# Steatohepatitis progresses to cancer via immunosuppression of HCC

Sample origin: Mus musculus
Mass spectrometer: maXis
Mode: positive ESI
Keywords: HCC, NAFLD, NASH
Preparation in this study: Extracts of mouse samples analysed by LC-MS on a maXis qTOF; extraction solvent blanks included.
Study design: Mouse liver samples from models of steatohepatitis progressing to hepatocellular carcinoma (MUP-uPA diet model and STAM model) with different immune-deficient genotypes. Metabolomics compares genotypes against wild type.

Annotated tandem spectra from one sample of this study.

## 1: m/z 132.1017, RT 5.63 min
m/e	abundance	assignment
86.096	100.0	C5H12N+
90.949	5.8
102.942	5.4
106.008	5.0
113.961	4.4
132.102	79.3	precursor
Annotation: C6H14NO2+; most likely C6H13NO2 as [M+H]+. No structure assigned. Class: Carboxylic acids and derivatives.
Structure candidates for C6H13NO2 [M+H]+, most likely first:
- 0.30 Isoleucine, CCC(C)C(N)C(=O)O
- 0.04 Leucine, CC(C)CC(N)C(=O)O
- 0.66 none of these

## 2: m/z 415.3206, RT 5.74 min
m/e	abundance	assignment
85.030	10.2	C4H5O2+
93.070	5.9	C7H9+
97.100	6.1	C7H13+
109.104	5.9
119.085	7.2	C9H11+
133.101	6.3	C10H13+
135.116	8.0	C10H15+
145.102	6.2	C11H13+
147.116	8.7	C11H15+
161.133	10.4	C12H17+
171.116	6.3	C13H15+
173.134	14.4	C13H17+
199.149	8.5	C15H19+
201.164	8.2	C15H21+
213.165	10.3	C16H21+
239.181	5.9	C18H23+
395.297	11.9
397.309	100.0	C27H41O2+
398.315	24.7
399.310	6.3
413.303	64.8
415.319	77.3	precursor
Annotation: The ion is C27H43O3+.

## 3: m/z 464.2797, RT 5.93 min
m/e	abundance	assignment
110.075	9.6
153.094	10.3
160.043	10.5
164.038	9.6
187.152	8.3
203.182	7.0	C15H23+
205.127	10.9
215.184	22.4
223.150	8.3	C17H19+
244.961	7.0
305.190	11.2	C15H30O4P+
323.257	8.7	C20H35O3+
356.228	7.8
438.185	9.2
444.282	7.8
445.288	8.1
448.280	7.4
450.438	7.6
461.195	9.6
461.310	9.4
462.268	20.1
464.285	100.0
Annotation: [M+H]+ of LPE 17:2, C22H42NO7P (rule-based lipid annotation). The chain is known only by its carbons and double bonds.

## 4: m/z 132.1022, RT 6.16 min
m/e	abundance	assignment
86.096	76.8	C5H12N+
87.098	5.3
113.966	3.3
122.021	5.3
123.965	5.3
132.103	100.0	precursor
Annotation: C6H14NO2+; most likely C6H13NO2 as [M+H]+. No structure assigned. Class: Carboxylic acids and derivatives.
Structure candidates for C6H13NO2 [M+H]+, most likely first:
- 0.34 Leucine, CC(C)CC(N)C(=O)O
- 0.66 none of these

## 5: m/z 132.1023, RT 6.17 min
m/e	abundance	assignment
86.096	100.0	C5H12N+
90.942	6.9
115.964	7.1
116.968	3.0
119.016	5.8
132.101	85.3	precursor
Annotation: C6H14NO2+; most likely C6H13NO2 as [M+H]+. No structure assigned. Class: Carboxylic acids and derivatives.
Structure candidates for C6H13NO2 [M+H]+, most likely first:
- 0.30 Isoleucine, CCC(C)C(N)C(=O)O
- 0.04 Leucine, CC(C)CC(N)C(=O)O
- 0.66 none of these

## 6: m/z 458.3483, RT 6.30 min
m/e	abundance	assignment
81.070	2.8	C6H9+
85.028	10.8	C4H5O2+
111.078	2.3
122.031	2.5
130.054	5.9
133.099	2.9
144.102	2.0	C7H14NO2+
160.043	2.8
161.134	2.1	C12H17+
164.038	3.7
181.106	2.0	C7H17O5+
203.178	2.1	C15H23+
231.208	2.4
251.235	2.1
277.218	3.5
279.245	3.3
295.225	10.3	C18H31O3+
297.221	2.0
315.254	9.5	C18H35O4+
353.272	3.8
456.247	2.3
458.347	100.0	precursor
Annotation: acylcarnitine; CAR 18:1;O2; C25H47NO6; [M+H]+.

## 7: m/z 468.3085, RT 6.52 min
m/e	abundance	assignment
86.097	2.6
104.106	17.7	C5H14NO+
116.073	2.4
124.999	7.9	C2H6O4P+
135.115	2.2
163.109	2.0
184.074	84.7	C5H15NO4P+
185.078	3.7
211.094	1.7
241.175	2.0
258.116	2.8
291.096	1.9
325.154	1.9
389.317	2.0
450.307	2.2
453.300	2.2
465.295	3.2
466.266	2.0
468.307	100.0	precursor
Annotation: lysophosphatidylcholine; LPC 14:0; C22H46NO7P; [M+H]+. The spectrum gives chain length, not branching or attachment site.

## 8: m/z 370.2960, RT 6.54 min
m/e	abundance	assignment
85.028	41.0	C4H5O2+
107.086	2.3	C8H11+
124.118	2.0
135.117	5.0	C10H15+
136.074	4.1
143.082	1.9
144.102	6.6	C7H14NO2+
149.057	2.0
175.087	2.6
191.179	5.6	C14H23+
253.096	2.0
265.176	2.1
311.220	8.9	C18H31O4+
312.182	2.3
312.224	3.0
322.165	2.1
322.354	2.7
324.135	2.3
340.198	2.6
351.224	2.2
359.692	1.9
370.296	100.0	precursor
Annotation: [M+H]+ of CAR 14:1, C21H39NO4 (rule-based lipid annotation).

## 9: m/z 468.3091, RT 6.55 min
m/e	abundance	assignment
86.096	1.4
104.108	17.4	C5H14NO+
160.045	1.6
184.074	51.0	C5H15NO4P+
185.074	3.0
186.077	1.4
231.143	1.3
253.194	1.0
258.115	1.5
285.242	3.4	C17H33O3+
450.298	3.9	C22H45NO6P+
451.301	1.5
466.233	1.1
468.310	100.0	precursor
Annotation: LPC 14:0, C22H46NO7P, [M+H]+; lysophosphatidylcholine by its class-specific fragments.

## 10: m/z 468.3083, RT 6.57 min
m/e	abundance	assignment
86.097	2.7	C5H12N+
104.107	18.6	C5H14NO+
105.107	1.9
120.080	1.6
125.000	6.3	C2H6O4P+
131.085	2.5
163.106	1.4
184.074	63.8
185.082	5.2	C9H13O4+
186.081	1.4
205.165	1.6
224.953	1.4
258.110	2.0
285.243	2.5
443.215	1.3
450.292	3.3
459.177	1.4
468.308	100.0	precursor
Annotation: Level 3: LPC 14:0 | C22H46NO7P | [M+H]+.

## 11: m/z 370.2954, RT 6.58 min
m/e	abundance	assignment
81.071	3.4	C6H9+
84.064	2.5
85.029	35.9	C4H5O2+
86.032	2.2
91.047	2.2
135.120	5.0
143.066	2.4
149.133	3.5	C11H17+
173.058	2.8
226.053	2.3
295.172	2.3
311.221	5.3	C18H31O4+
341.957	2.3
343.167	2.3
350.191	3.5
356.155	3.0
360.178	2.5
363.099	2.5
367.844	2.3
368.224	2.8
368.278	4.0
370.295	100.0	precursor
Annotation: The ion is C21H40NO4+.

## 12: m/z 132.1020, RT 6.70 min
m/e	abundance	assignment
85.027	3.9
86.095	87.6	C5H12N+
90.949	4.5
93.958	4.1
121.023	5.8
132.102	100.0	precursor
Annotation: C6H14NO2+; most likely C6H13NO2 as [M+H]+. No structure assigned. Class: Carboxylic acids and derivatives.
Structure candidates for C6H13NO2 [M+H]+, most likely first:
- 0.30 Isoleucine, CCC(C)C(N)C(=O)O
- 0.05 Leucine, CC(C)CC(N)C(=O)O
- 0.65 none of these

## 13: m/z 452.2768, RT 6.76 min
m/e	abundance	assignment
86.098	13.4
109.100	11.4	C8H13+
129.104	10.9
136.076	9.0	C8H10NO+
152.154	8.7
159.113	11.7
177.059	9.3
253.189	8.7
267.182	9.5
311.257	100.0	C19H35O3+
312.261	11.7
313.253	19.9
339.119	12.8
343.227	10.1	C15H36O6P+
346.251	11.7	C18H37NO3P+
356.120	9.8
415.328	16.6
416.253	13.1	C21H39NO5P+
416.329	15.3
433.338	16.6
450.206	15.0
452.279	68.7	precursor
Annotation: Lipid: LPE 16:1 (C21H42NO7P, [M+H]+). Double-bond position and branching are not determined.

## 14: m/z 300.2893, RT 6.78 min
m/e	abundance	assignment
79.055	8.3	C6H7+
81.070	19.7	C6H9+
86.096	21.3	C5H12N+
98.104	8.3
107.083	9.8
121.100	11.4	C9H13+
138.069	8.3
162.909	14.2
201.167	9.1
210.060	9.1
212.108	9.1
233.089	11.8
235.133	11.8
255.212	9.4
260.093	13.8
264.258	15.4
276.144	11.8
282.238	11.0
282.281	100.0	C18H36NO+
283.183	15.7
283.286	30.7
290.170	9.4
Annotation: The ion is C18H38NO2+.

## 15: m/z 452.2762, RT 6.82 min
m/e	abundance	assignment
86.100	13.5
104.104	12.4
126.027	12.0
133.105	35.5
139.109	12.7
159.101	12.0	C8H15O3+
169.088	11.6	C9H13O3+
171.862	17.4
201.165	13.1	C15H21+
226.105	12.4
229.189	12.4
296.138	12.0
311.259	100.0	C19H35O3+
312.263	20.1
391.227	12.0	C19H36O6P+
394.959	14.3
434.273	15.4
435.274	13.5
441.945	13.9
450.285	15.1
450.372	13.9
452.270	44.0
Annotation: LPE 16:1, C21H42NO7P, [M+H]+; lysophosphatidylethanolamine by its class-specific fragments. Double-bond position and branching are not determined.

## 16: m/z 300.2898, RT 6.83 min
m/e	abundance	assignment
113.956	5.0
120.078	4.4
128.069	4.4
144.036	6.9
175.151	4.4
183.088	4.4
195.064	6.3
203.976	7.3
205.016	6.0
209.952	4.4
235.164	4.8
252.271	8.7	C17H34N+
255.106	4.8
259.082	5.0
264.266	15.9
277.160	6.0
282.279	100.0	C18H36NO+
282.322	4.8
283.279	19.6
284.287	5.0
289.107	4.8
290.150	5.6
Annotation: The ion is C18H38NO2+.

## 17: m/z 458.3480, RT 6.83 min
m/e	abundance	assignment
75.025	5.5
85.029	16.2	C4H5O2+
110.072	5.6
121.105	3.7
133.098	6.1
144.101	6.9	C7H14NO2+
165.091	5.2	C10H13O2+
165.125	5.5
166.093	4.4
183.141	6.5
201.134	5.5
215.184	5.4
269.210	4.5	C16H29O3+
278.134	3.6
279.229	5.1
287.220	10.7	C16H31O4+
297.249	8.5
353.234	5.4
414.272	5.3
434.236	3.7
443.273	4.8
458.348	100.0	precursor
Annotation: CAR 18:1;O2, C25H47NO6, [M+H]+; acylcarnitine by its class-specific fragments. Only the carbons, unsaturation and extra oxygens of the chain are known.

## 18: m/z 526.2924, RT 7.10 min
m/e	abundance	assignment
120.083	17.1	C8H10N+
131.085	13.3	C10H11+
155.013	13.6
160.041	18.1	C9H6NO2+
161.093	12.4
169.103	16.2	C13H13+
185.076	15.6
217.161	18.4	C15H21O+
247.161	12.7
251.166	12.4	C15H23O3+
385.272	63.5
386.281	14.9	C21H41NO3P+
466.297	14.9
468.831	16.2
506.331	13.0
508.281	15.9	C27H43NO6P+
523.230	13.3
523.257	12.7
523.332	20.6
524.187	14.6
524.289	20.0
526.286	100.0
Annotation: Fragments are those of a lysophosphatidylethanolamine. Mass fits LPE 22:6, C27H44NO7P, as [M+H]+. Double-bond position and branching are not determined.

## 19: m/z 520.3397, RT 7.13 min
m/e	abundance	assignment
86.098	1.4
104.107	16.6	C5H14NO+
125.002	3.7
184.074	51.2
185.078	1.6
337.279	1.2
502.331	2.9	C26H49NO6P+
503.334	1.2
520.340	100.0	precursor
Annotation: lysophosphatidylcholine; LPC 18:2; C26H50NO7P; [M+H]+. Double-bond position and branching are not determined.

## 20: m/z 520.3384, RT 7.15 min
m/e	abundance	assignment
86.095	0.9
104.106	13.7	C5H14NO+
125.000	3.9	C2H6O4P+
184.074	43.6	C5H15NO4P+
185.075	2.5
258.112	2.0
337.279	1.5
502.333	3.8	C26H49NO6P+
503.329	1.1
520.339	100.0	precursor
Annotation: [M+H]+ of LPC 18:2, C26H50NO7P (rule-based lipid annotation). Double-bond position and branching are not determined.

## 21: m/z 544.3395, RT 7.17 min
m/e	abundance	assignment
81.070	1.5
86.095	2.4
104.107	15.2	C5H14NO+
110.073	1.6
125.000	7.7	C2H6O4P+
184.074	74.5
185.077	3.0
258.107	1.6
483.244	4.3
526.330	3.2	C28H49NO6P+
527.324	3.0
528.335	1.8
532.715	1.5
542.328	6.1
544.340	100.0	precursor
Annotation: LPC 20:4, C28H50NO7P, [M+H]+; lysophosphatidylcholine by its class-specific fragments.

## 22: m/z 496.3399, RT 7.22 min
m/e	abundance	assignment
86.099	4.2
104.106	6.5	C5H14NO+
120.081	3.8
124.999	11.0	C2H6O4P+
184.074	100.0	C5H15NO4P+
185.077	3.4
249.183	2.9
260.996	2.1
272.109	2.9
277.190	2.2
301.260	2.1
304.155	2.2
313.273	2.4
402.169	2.0
478.326	3.2
483.179	2.1
490.228	2.4
493.514	2.2
494.328	2.9
496.338	33.9	precursor
Annotation: Lipid: LPC 16:0 (C24H50NO7P, [M+H]+). The spectrum gives chain length, not branching or attachment site.

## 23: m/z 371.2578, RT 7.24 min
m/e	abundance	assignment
81.072	2.9	C6H9+
85.028	3.0	C4H5O2+
106.054	2.1
107.083	2.4
128.828	2.2
133.065	2.1	C9H9O+
135.117	2.5	C10H15+
149.096	2.3	C10H13O+
161.095	6.8	C11H13O+
161.136	2.8
173.097	2.6	C12H13O+
175.115	3.4
175.147	7.3	C13H19+
189.165	2.4	C14H21+
211.151	2.3
217.158	4.0	C15H21O+
227.145	3.4	C16H19O+
235.168	10.3	C15H23O2+
313.242	2.8
335.236	3.8	C24H31O+
353.251	3.2	C24H33O2+
371.257	100.0	precursor
Annotation: The ion is C24H35O3+.

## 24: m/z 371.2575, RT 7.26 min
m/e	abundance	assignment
95.087	2.2	C7H11+
121.105	3.4
123.080	1.7	C8H11O+
129.106	1.6
135.116	5.8	C10H15+
148.089	1.6
149.098	2.4
149.135	2.0
161.096	3.7	C11H13O+
163.110	1.8
175.115	1.8
175.149	2.5	C13H19+
176.149	1.8
195.140	2.2	C12H19O2+
217.160	3.2	C15H21O+
235.172	9.9	C15H23O2+
313.233	1.8
314.217	1.7
335.231	1.8
342.935	1.6
353.252	2.3	C24H33O2+
371.258	100.0	precursor
Annotation: The ion is C24H35O3+.

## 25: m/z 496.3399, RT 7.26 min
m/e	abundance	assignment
86.097	3.7
125.000	3.9
184.074	100.0	C5H15NO4P+
185.078	4.9
496.340	49.6	precursor
Annotation: The ion is C24H51NO7P+. Class: Glycerophospholipids.
